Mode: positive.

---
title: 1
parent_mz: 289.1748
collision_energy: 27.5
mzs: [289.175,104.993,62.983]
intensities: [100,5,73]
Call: No confident match or formula.

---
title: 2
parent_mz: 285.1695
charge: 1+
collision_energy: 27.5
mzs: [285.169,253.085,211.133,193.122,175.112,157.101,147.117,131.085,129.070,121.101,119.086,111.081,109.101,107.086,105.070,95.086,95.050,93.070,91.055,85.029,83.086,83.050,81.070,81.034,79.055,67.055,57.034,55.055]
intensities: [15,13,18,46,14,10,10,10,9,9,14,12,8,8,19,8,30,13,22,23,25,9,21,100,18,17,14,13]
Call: C15H25O5+; most likely C15H24O5 as [M+H]+. No structure assigned. Estimated probability 0.72.
Ranked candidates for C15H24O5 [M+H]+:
O=C(CCCCCCCc1ccco1)OCC(O)CO (in silico) 0.11
CCC=CCC1C(=O)CCC1CC(=O)OCC(O)CO 0.10
other 0.79
Peak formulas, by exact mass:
285.169 precursor
211.133 C12H19O3+ (C3H6O2 lost)
193.122 C12H17O2+ (C3H8O3 lost)
175.112 C12H15O+ (C3H10O4 lost)
157.101 C12H13+ (C3H12O5 lost)
147.117 C11H15+ (C4H10O5 lost)
131.085 C10H11+ (C5H14O5 lost)
129.070 C10H9+ (C5H16O5 lost)
121.101 C9H13+ (C6H12O5 lost)
119.086 C9H11+ (C6H14O5 lost)
111.081 C7H11O+ (C8H14O4 lost)
109.101 C8H13+ (C7H12O5 lost)
107.086 C8H11+ (C7H14O5 lost)
105.070 C8H9+ (C7H16O5 lost)
95.086 C7H11+ (C8H14O5 lost)
95.050 C6H7O+ (C9H18O4 lost)
93.070 C7H9+ (C8H16O5 lost)
91.055 C7H7+ (C8H18O5 lost)
85.029 C4H5O2+
83.086 C6H11+
83.050 C5H7O+
81.070 C6H9+
81.034 C5H5O+
79.055 C6H7+
67.055 C5H7+
57.034 C3H5O+
55.055 C4H7+

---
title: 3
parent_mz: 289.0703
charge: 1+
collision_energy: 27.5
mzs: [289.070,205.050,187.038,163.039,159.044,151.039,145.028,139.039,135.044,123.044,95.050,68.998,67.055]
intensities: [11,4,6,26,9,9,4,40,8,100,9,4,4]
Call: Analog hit: 3`,4,4`,5,7-Pentahydroxyflavan | Oc1cc(O)c2c(c1)OC(c1ccc(O)c(O)c1)CC2O | [M+H]+ | delta -2.0157 | -H2. So [M+H]+ of C15H12O6. Most simply two fewer hydrogens (one more ring or double bond), position undetermined. Treat the relationship as a lead only.
Peak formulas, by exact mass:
289.070 precursor
205.050 C11H9O4+ (C4H4O2 lost)
187.038 C11H7O3+ (C4H6O3 lost)
163.039 C9H7O3+ (C6H6O3 lost)
159.044 C10H7O2+ (C5H6O4 lost)
151.039 C8H7O3+ (C7H6O3 lost)
145.028 C9H5O2+ (C6H8O4 lost)
139.039 C7H7O3+ (C8H6O3 lost)
135.044 C8H7O2+ (C7H6O4 lost)
123.044 C7H7O2+ (C8H6O4 lost)
95.050 C6H7O+ (C9H6O5 lost)
68.998 C3HO2+
67.055 C5H7+

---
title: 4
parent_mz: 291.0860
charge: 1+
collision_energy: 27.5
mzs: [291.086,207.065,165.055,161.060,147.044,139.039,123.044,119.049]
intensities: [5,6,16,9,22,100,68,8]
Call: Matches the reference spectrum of epicatechin. Formula C15H14O6, ion [M+H]+, structure Oc1cc(O)c2c(c1)OC(c1ccc(O)c(O)c1)C(O)C2. Could also be 3`,4,4`,5,7-Pentahydroxyflavan (Oc1cc(O)c2c(c1)OC(c1ccc(O)c(O)c1)CC2O).
Peak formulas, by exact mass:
291.086 precursor
207.065 C11H11O4+ (C4H4O2 lost)
165.055 C9H9O3+ (C6H6O3 lost)
161.060 C10H9O2+ (C5H6O4 lost)
147.044 C9H7O2+ (C6H8O4 lost)
139.039 C7H7O3+ (C8H8O3 lost)
123.044 C7H7O2+ (C8H8O4 lost)
119.049 C8H7O+ (C7H8O5 lost)

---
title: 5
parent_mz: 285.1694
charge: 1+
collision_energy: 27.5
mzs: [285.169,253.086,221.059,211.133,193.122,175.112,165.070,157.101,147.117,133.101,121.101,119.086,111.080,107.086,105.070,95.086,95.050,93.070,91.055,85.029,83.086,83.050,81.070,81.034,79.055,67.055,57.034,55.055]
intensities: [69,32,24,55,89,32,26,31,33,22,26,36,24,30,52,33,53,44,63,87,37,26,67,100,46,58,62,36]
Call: C15H25O5+; most likely C15H24O5 as [M+H]+. No structure assigned. Estimated probability 0.72.
Ranked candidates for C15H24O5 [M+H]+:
O=C(CCCCCCCc1ccco1)OCC(O)CO (in silico) 0.11
CCC=CCC1C(=O)CCC1CC(=O)OCC(O)CO 0.10
other 0.79
Peak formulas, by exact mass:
285.169 precursor
211.133 C12H19O3+ (C3H6O2 lost)
193.122 C12H17O2+ (C3H8O3 lost)
175.112 C12H15O+ (C3H10O4 lost)
157.101 C12H13+ (C3H12O5 lost)
147.117 C11H15+ (C4H10O5 lost)
133.101 C10H13+ (C5H12O5 lost)
121.101 C9H13+ (C6H12O5 lost)
119.086 C9H11+ (C6H14O5 lost)
111.080 C7H11O+ (C8H14O4 lost)
107.086 C8H11+ (C7H14O5 lost)
105.070 C8H9+ (C7H16O5 lost)
95.086 C7H11+ (C8H14O5 lost)
95.050 C6H7O+ (C9H18O4 lost)
93.070 C7H9+ (C8H16O5 lost)
91.055 C7H7+ (C8H18O5 lost)
85.029 C4H5O2+
83.086 C6H11+
83.050 C5H7O+
81.070 C6H9+
81.034 C5H5O+
79.055 C6H7+
67.055 C5H7+
57.034 C3H5O+
55.055 C4H7+

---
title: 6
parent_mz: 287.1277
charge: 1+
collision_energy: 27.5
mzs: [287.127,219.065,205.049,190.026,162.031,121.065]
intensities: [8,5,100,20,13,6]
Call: C17H19O4+; most likely C17H18O4 as [M+H]+. No structure assigned. Estimated probability 0.74.
Peak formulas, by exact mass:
287.127 precursor
219.065 C12H11O4+ (C5H8 lost)
205.049 C11H9O4+ (C6H10 lost)
190.026 C10H6O4+•
162.031 C9H6O3+•
121.065 C8H9O+ (C9H10O3 lost)

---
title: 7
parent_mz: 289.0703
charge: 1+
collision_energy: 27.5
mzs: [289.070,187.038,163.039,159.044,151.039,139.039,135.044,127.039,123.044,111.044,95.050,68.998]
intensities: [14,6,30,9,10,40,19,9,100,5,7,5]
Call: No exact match. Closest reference: 3`,4,4`,5,7-Pentahydroxyflavan, Oc1cc(O)c2c(c1)OC(c1ccc(O)c(O)c1)CC2O ([M+H]+ 291.0863), shifted by -2.0157 (-H2). Likely C15H12O6, observed as [M+H]+. Likely change: two fewer hydrogens (one more ring or double bond). Treat the relationship as a lead only.
Peak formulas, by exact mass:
289.070 precursor
187.038 C11H7O3+ (C4H6O3 lost)
163.039 C9H7O3+ (C6H6O3 lost)
159.044 C10H7O2+ (C5H6O4 lost)
151.039 C8H7O3+ (C7H6O3 lost)
139.039 C7H7O3+ (C8H6O3 lost)
135.044 C8H7O2+ (C7H6O4 lost)
127.039 C6H7O3+ (C9H6O3 lost)
123.044 C7H7O2+ (C8H6O4 lost)
111.044 C6H7O2+ (C9H6O4 lost)
95.050 C6H7O+ (C9H6O5 lost)
68.998 C3HO2+

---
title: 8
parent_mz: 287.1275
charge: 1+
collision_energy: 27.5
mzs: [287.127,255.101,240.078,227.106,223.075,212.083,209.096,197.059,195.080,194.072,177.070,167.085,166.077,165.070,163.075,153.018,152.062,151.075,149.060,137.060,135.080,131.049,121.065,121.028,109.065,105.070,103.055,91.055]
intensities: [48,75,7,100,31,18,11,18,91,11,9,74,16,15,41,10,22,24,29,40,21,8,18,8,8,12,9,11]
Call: C17H19O4+; most likely C17H18O4 as [M+H]+. No structure assigned. Estimated probability 0.96.
Peak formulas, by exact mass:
287.127 precursor
255.101 C16H15O3+ (CH4O lost)
227.106 C15H15O2+ (C2H4O2 lost)
223.075 C15H11O2+ (C2H8O2 lost)
212.083 C14H12O2+•
209.096 C15H13O+ (C2H6O3 lost)
197.059 C13H9O2+ (C4H10O2 lost)
195.080 C14H11O+ (C3H8O3 lost)
194.072 C14H10O+•
177.070 C14H9+ (C3H10O4 lost)
167.085 C13H11+ (C4H8O4 lost)
166.077 C13H10+•
165.070 C13H9+ (C4H10O4 lost)
163.075 C10H11O2+ (C7H8O2 lost)
153.018 C7H5O4+ (C10H14 lost)
152.062 C12H8+•
151.075 C9H11O2+ (C8H8O2 lost)
149.060 C9H9O2+ (C8H10O2 lost)
137.060 C8H9O2+ (C9H10O2 lost)
135.080 C9H11O+ (C8H8O3 lost)
131.049 C9H7O+ (C8H12O3 lost)
121.065 C8H9O+ (C9H10O3 lost)
121.028 C7H5O2+ (C10H14O2 lost)
109.065 C7H9O+ (C10H10O3 lost)
105.070 C8H9+ (C9H10O4 lost)
103.055 C8H7+ (C9H12O4 lost)
91.055 C7H7+ (C10H12O4 lost)

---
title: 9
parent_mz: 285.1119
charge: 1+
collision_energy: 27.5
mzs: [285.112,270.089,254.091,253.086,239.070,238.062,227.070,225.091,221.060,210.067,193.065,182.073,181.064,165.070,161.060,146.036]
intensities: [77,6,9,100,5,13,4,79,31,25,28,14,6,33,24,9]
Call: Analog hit: 3,4,6-trimethoxyphenanthrene-2,7-diol | COc1cc2c(ccc3cc(O)c(OC)c(OC)c32)cc1O | [M+H]+ | delta -15.9949 | -O. Likely C17H16O4, observed as [M+H]+. Treat the relationship as a lead only.
Peak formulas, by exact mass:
285.112 precursor
253.086 C16H13O3+ (CH4O lost)
239.070 C15H11O3+ (C2H6O lost)
238.062 C15H10O3+•
227.070 C14H11O3+ (C3H6O lost)
225.091 C15H13O2+ (C2H4O2 lost)
210.067 C14H10O2+•
193.065 C14H9O+ (C3H8O3 lost)
182.073 C13H10O+•
181.064 C13H9O+ (C4H8O3 lost)
165.070 C13H9+ (C4H8O4 lost)

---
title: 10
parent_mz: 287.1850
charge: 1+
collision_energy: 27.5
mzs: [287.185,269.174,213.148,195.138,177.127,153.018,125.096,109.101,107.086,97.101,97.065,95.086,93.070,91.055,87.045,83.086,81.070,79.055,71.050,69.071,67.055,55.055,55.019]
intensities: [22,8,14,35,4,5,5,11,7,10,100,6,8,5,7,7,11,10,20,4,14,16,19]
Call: Ion formula C15H27O5+; adduct and structure open. Estimated probability 0.98.
Peak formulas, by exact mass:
287.185 precursor
269.174 C15H25O4+ (H2O lost)
213.148 C12H21O3+ (C3H6O2 lost)
195.138 C12H19O2+ (C3H8O3 lost)
177.127 C12H17O+ (C3H10O4 lost)
125.096 C8H13O+ (C7H14O4 lost)
109.101 C8H13+ (C7H14O5 lost)
107.086 C8H11+ (C7H16O5 lost)
97.101 C7H13+ (C8H14O5 lost)
97.065 C6H9O+ (C9H18O4 lost)
95.086 C7H11+ (C8H16O5 lost)
93.070 C7H9+ (C8H18O5 lost)
91.055 C7H7+ (C8H20O5 lost)
87.045 C4H7O2+
83.086 C6H11+
81.070 C6H9+
79.055 C6H7+
71.050 C4H7O+
69.071 C5H9+
67.055 C5H7+
55.055 C4H7+
55.019 C3H3O+

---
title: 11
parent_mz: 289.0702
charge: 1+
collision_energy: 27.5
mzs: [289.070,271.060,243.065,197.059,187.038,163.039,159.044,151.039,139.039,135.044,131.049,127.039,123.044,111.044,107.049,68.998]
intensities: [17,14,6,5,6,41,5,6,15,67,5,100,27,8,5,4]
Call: C15H13O6+; most likely C15H12O6 as [M+H]+. No structure assigned. Estimated probability 0.92.
Ranked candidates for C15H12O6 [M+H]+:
2-(3,4-dihydroxyphenyl)-2H-chromene-3,5,7-triol, OC1=Cc2c(O)cc(O)cc2OC1c1ccc(O)c(O)c1 0.12
Oc1ccc2c(c1)OC1c3c(O)cc(O)cc3OC2C1O 0.06
2-(2,6-dihydroxyphenyl)-5,7-dihydroxy-4H-chromen-3-one, O=C1Cc2c(O)cc(O)cc2OC1c1c(O)cccc1O 0.05
other 0.77
Peak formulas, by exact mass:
289.070 precursor
271.060 C15H11O5+ (H2O lost)
243.065 C14H11O4+ (CH2O2 lost)
163.039 C9H7O3+ (C6H6O3 lost)
159.044 C10H7O2+ (C5H6O4 lost)
151.039 C8H7O3+ (C7H6O3 lost)
139.039 C7H7O3+ (C8H6O3 lost)
135.044 C8H7O2+ (C7H6O4 lost)
131.049 C9H7O+ (C6H6O5 lost)
127.039 C6H7O3+ (C9H6O3 lost)
123.044 C7H7O2+ (C8H6O4 lost)
111.044 C6H7O2+ (C9H6O4 lost)
107.049 C7H7O+ (C8H6O5 lost)
68.998 C3HO2+

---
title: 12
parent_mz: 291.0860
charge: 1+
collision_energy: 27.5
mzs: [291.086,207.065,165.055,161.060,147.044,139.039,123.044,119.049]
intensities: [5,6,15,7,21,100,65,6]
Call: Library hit: epicatechin; C15H14O6; [M+H]+; Oc1cc(O)c2c(c1)OC(c1ccc(O)c(O)c1)C(O)C2. Alternative with the same formula: 3`,4,4`,5,7-Pentahydroxyflavan (Oc1cc(O)c2c(c1)OC(c1ccc(O)c(O)c1)CC2O).
Peak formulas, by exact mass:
291.086 precursor
207.065 C11H11O4+ (C4H4O2 lost)
165.055 C9H9O3+ (C6H6O3 lost)
161.060 C10H9O2+ (C5H6O4 lost)
147.044 C9H7O2+ (C6H8O4 lost)
139.039 C7H7O3+ (C8H8O3 lost)
123.044 C7H7O2+ (C8H8O4 lost)
119.049 C8H7O+ (C7H8O5 lost)

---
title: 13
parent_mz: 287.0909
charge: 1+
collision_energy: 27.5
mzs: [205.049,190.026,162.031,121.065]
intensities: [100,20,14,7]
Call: C16H15O5+; most likely C16H14O5 as [M+H]+. No structure assigned. Class: Coumarins and derivatives. Estimated probability 0.90.
Peak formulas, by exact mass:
205.049 C11H9O4+ (C5H6O lost)
190.026 C10H6O4+•
162.031 C9H6O3+•
121.065 C8H9O+ (C8H6O4 lost)

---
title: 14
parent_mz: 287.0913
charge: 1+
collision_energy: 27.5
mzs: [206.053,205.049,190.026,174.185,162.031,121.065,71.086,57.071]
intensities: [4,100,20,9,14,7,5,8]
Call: C16H15O5+; most likely C16H14O5 as [M+H]+. No structure assigned. Class: Coumarins and derivatives. Estimated probability 0.89.
Peak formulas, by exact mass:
205.049 C11H9O4+ (C5H6O lost)
190.026 C10H6O4+•
162.031 C9H6O3+•
121.065 C8H9O+ (C8H6O4 lost)
57.071 C4H9+

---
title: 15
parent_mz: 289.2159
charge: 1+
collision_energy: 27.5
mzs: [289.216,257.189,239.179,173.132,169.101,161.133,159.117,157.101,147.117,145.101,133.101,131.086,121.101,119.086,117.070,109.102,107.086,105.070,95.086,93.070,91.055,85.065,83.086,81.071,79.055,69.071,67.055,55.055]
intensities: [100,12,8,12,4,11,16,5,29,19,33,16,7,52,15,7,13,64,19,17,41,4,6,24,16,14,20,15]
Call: Ion formula C19H29O2+; adduct and structure open. Estimated probability 1.00.
Peak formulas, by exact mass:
289.216 precursor
257.189 C18H25O+ (CH4O lost)
239.179 C18H23+ (CH6O2 lost)
173.132 C13H17+ (C6H12O2 lost)
161.133 C12H17+ (C7H12O2 lost)
159.117 C12H15+ (C7H14O2 lost)
157.101 C12H13+ (C7H16O2 lost)
147.117 C11H15+ (C8H14O2 lost)
145.101 C11H13+ (C8H16O2 lost)
133.101 C10H13+ (C9H16O2 lost)
131.086 C10H11+ (C9H18O2 lost)
121.101 C9H13+ (C10H16O2 lost)
119.086 C9H11+ (C10H18O2 lost)
117.070 C9H9+ (C10H20O2 lost)
109.102 C8H13+ (C11H16O2 lost)
107.086 C8H11+ (C11H18O2 lost)
105.070 C8H9+ (C11H20O2 lost)
95.086 C7H11+ (C12H18O2 lost)
93.070 C7H9+ (C12H20O2 lost)
91.055 C7H7+ (C12H22O2 lost)
85.065 C5H9O+
83.086 C6H11+
81.071 C6H9+
79.055 C6H7+
69.071 C5H9+
67.055 C5H7+
55.055 C4H7+

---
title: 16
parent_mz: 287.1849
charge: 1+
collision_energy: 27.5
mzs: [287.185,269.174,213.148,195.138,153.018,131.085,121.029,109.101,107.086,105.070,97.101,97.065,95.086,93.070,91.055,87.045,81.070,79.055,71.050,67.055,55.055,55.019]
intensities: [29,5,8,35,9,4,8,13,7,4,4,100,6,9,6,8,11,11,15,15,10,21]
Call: Ion formula C15H27O5+; adduct and structure open. Estimated probability 0.98.
Peak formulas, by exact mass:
287.185 precursor
269.174 C15H25O4+ (H2O lost)
213.148 C12H21O3+ (C3H6O2 lost)
195.138 C12H19O2+ (C3H8O3 lost)
131.085 C10H11+ (C5H16O5 lost)
121.029 C7H5O2+ (C8H22O3 lost)
109.101 C8H13+ (C7H14O5 lost)
107.086 C8H11+ (C7H16O5 lost)
105.070 C8H9+ (C7H18O5 lost)
97.101 C7H13+ (C8H14O5 lost)
97.065 C6H9O+ (C9H18O4 lost)
95.086 C7H11+ (C8H16O5 lost)
93.070 C7H9+ (C8H18O5 lost)
91.055 C7H7+ (C8H20O5 lost)
87.045 C4H7O2+
81.070 C6H9+
79.055 C6H7+
71.050 C4H7O+
67.055 C5H7+
55.055 C4H7+
55.019 C3H3O+

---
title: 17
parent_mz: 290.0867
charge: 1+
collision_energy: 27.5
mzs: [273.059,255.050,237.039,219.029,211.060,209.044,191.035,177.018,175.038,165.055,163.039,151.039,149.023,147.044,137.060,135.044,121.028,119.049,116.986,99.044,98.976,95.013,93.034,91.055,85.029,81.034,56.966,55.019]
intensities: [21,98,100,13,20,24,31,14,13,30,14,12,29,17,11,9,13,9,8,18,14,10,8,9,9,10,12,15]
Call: Ion formula C11H16NO8+; adduct and structure open. Estimated probability 0.91.
Peak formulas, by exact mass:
255.050 C11H11O7+ (H2O + NH3 lost)
237.039 C11H9O6+ (2 H2O + NH3 lost)
219.029 C11H7O5+ (H9NO3 lost)
211.060 C10H11O5+ (CH5NO3 lost)
209.044 C10H9O5+ (CH7NO3 lost)
191.035 C10H7O4+ (CH9NO4 lost)
177.018 C9H5O4+ (C2H11NO4 lost)
175.038 C10H7O3+ (CH9NO5 lost)
165.055 C9H9O3+ (C2H7NO5 lost)
163.039 C9H7O3+ (C2H9NO5 lost)
151.039 C8H7O3+ (C3H9NO5 lost)
149.023 C8H5O3+ (C3H11NO5 lost)
147.044 C9H7O2+ (C2H9NO6 lost)
137.060 C8H9O2+ (C3H7NO6 lost)
135.044 C8H7O2+ (C3H9NO6 lost)
121.028 C7H5O2+ (C4H11NO6 lost)
119.049 C8H7O+ (C3H9NO7 lost)
99.044 C5H7O2+ (C6H9NO6 lost)
95.013 C5H3O2+ (C6H13NO6 lost)
93.034 C6H5O+ (C5H11NO7 lost)
91.055 C7H7+ (C4H9NO8 lost)
85.029 C4H5O2+
81.034 C5H5O+
55.019 C3H3O+

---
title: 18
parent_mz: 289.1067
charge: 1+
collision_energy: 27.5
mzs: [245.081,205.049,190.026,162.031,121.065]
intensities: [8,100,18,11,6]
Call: C16H17O5+; most likely C16H16O5 as [M+H]+. No structure assigned. Estimated probability 0.74.
Peak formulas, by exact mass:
245.081 C14H13O4+ (C2H4O lost)
205.049 C11H9O4+ (C5H8O lost)
190.026 C10H6O4+•
162.031 C9H6O3+•
121.065 C8H9O+ (C8H8O4 lost)

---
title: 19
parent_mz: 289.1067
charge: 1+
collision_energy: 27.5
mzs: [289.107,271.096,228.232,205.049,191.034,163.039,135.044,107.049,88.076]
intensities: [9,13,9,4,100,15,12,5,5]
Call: C16H17O5+; most likely C16H16O5 as [M+H]+. No structure assigned. Estimated probability 0.94.
Peak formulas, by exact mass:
289.107 precursor
271.096 C16H15O4+ (H2O lost)
205.049 C11H9O4+ (C5H8O lost)
191.034 C10H7O4+ (C6H10O lost)
163.039 C9H7O3+ (C7H10O2 lost)
135.044 C8H7O2+ (C8H10O3 lost)
107.049 C7H7O+ (C9H10O4 lost)

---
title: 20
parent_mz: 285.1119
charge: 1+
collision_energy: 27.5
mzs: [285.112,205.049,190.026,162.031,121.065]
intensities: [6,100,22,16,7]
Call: Ion formula C17H17O4+; adduct and structure open. Class: Coumarins and derivatives. Estimated probability 0.99.
Peak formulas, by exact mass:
285.112 precursor
205.049 C11H9O4+ (C6H8 lost)
190.026 C10H6O4+•
162.031 C9H6O3+•
121.065 C8H9O+ (C9H8O3 lost)

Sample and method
Species named by the depositors: Clematis chinensis
Instrument: Q Exactive
Title: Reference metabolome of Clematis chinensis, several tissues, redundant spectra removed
